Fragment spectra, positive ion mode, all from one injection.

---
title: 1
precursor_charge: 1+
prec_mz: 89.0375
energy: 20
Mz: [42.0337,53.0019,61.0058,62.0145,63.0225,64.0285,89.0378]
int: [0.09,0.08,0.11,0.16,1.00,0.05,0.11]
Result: Ion formula probably C7H5+. RT 390 s.
Annotated peaks: 89.0378 C7H5+ precursor; 63.0225 C5H3+ loss of C2H2

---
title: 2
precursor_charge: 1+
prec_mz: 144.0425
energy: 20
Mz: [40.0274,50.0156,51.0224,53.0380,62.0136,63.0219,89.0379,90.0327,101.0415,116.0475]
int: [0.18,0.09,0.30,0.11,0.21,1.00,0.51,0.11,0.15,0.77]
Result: The ion is C9H6NO+. May be an in-source fragment. RT 390 s.
Annotated peaks: 116.0475 C8H6N+ loss of CO; 90.0327 C6H4N+ loss of C3H2O; 89.0379 C7H5+ loss of C2HNO; 63.0219 C5H3+ loss of C4H3NO; 51.0224 C4H3+ loss of C5H3NO

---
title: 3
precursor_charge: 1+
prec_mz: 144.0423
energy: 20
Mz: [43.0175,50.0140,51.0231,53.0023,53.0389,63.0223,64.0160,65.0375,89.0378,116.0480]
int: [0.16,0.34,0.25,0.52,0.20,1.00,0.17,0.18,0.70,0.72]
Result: The ion is C9H6NO+. May be an in-source fragment. RT 391 s.
Annotated peaks: 116.0480 C8H6N+ loss of CO; 89.0378 C7H5+ loss of C2HNO; 64.0160 C4H2N+ loss of C5H4O; 63.0223 C5H3+ loss of C4H3NO; 53.0023 C3HO+ loss of C6H5N; 51.0231 C4H3+ loss of C5H3NO

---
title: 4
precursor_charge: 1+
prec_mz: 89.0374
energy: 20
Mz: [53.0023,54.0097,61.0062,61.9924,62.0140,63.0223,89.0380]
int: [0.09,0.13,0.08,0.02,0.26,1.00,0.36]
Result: Ion formula probably C7H5+. RT 397 s.
Annotated peaks: 89.0380 C7H5+ precursor; 63.0223 C5H3+ loss of C2H2

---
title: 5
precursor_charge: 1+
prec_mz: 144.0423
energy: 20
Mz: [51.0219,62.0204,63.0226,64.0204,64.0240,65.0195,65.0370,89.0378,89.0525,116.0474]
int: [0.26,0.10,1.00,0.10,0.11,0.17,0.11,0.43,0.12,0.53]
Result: The ion is C9H6NO+. May be an in-source fragment. RT 390 s.
Annotated peaks: 116.0474 C8H6N+ loss of CO; 89.0378 C7H5+ loss of C2HNO; 63.0226 C5H3+ loss of C4H3NO; 51.0219 C4H3+ loss of C5H3NO

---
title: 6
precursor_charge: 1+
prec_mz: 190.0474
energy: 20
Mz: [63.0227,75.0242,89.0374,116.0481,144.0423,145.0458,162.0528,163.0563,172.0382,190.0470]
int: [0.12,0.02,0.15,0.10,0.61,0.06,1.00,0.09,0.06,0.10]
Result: The ion is C10H8NO3+. Class: Quinolines and derivatives. RT 391 s.
Annotated peaks: 190.0470 C10H8NO3+ precursor; 172.0382 C10H6NO2+ loss of H2O; 162.0528 C9H8NO2+ loss of CO; 144.0423 C9H6NO+ loss of CH2O2; 116.0481 C8H6N+ loss of C2H2O3; 89.0374 C7H5+; 63.0227 C5H3+

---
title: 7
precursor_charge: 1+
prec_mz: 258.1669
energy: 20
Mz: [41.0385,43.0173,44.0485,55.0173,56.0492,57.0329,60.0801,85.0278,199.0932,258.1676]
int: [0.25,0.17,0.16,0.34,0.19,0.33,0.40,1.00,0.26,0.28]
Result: acylcarnitine; CAR 6:1; C13H23NO4; [M+H]+. RT 392 s.
Annotated peaks: 258.1676 C13H24NO4+ precursor; 199.0932 C10H15O4+ loss of C3H9N; 85.0278 C4H5O2+; 60.0801 C3H10N+; 57.0329 C3H5O+; 56.0492 C3H6N+; 55.0173 C3H3O+; 44.0485 C2H6N+; 43.0173 C2H3O+; 41.0385 C3H5+

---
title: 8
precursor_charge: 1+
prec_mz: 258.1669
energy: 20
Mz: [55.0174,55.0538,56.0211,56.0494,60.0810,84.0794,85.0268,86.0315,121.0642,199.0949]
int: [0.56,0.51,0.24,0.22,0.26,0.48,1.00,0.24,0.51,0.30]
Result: Fragments are those of a acylcarnitine. Mass fits CAR 6:1, C13H23NO4, as [M+H]+. RT 391 s.
Annotated peaks: 199.0949 C10H15O4+ loss of C3H9N; 121.0642 C8H9O+; 85.0268 C4H5O2+; 84.0794 C5H10N+; 60.0810 C3H10N+; 56.0494 C3H6N+; 55.0538 C4H7+; 55.0174 C3H3O+

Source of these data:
Sample origin: Homo sapiens
MS platform: Bruker TIMS tof MS
Extract: FASP filtrate
Material: urine
Sample: sample source: Urine; chromatography: Reversed phase; Bruker Intensity Solo 1.8 C18-2 (2.1 × 100 mm 1.8 μm 90 Å); factor: Metabolite peak Area
Study: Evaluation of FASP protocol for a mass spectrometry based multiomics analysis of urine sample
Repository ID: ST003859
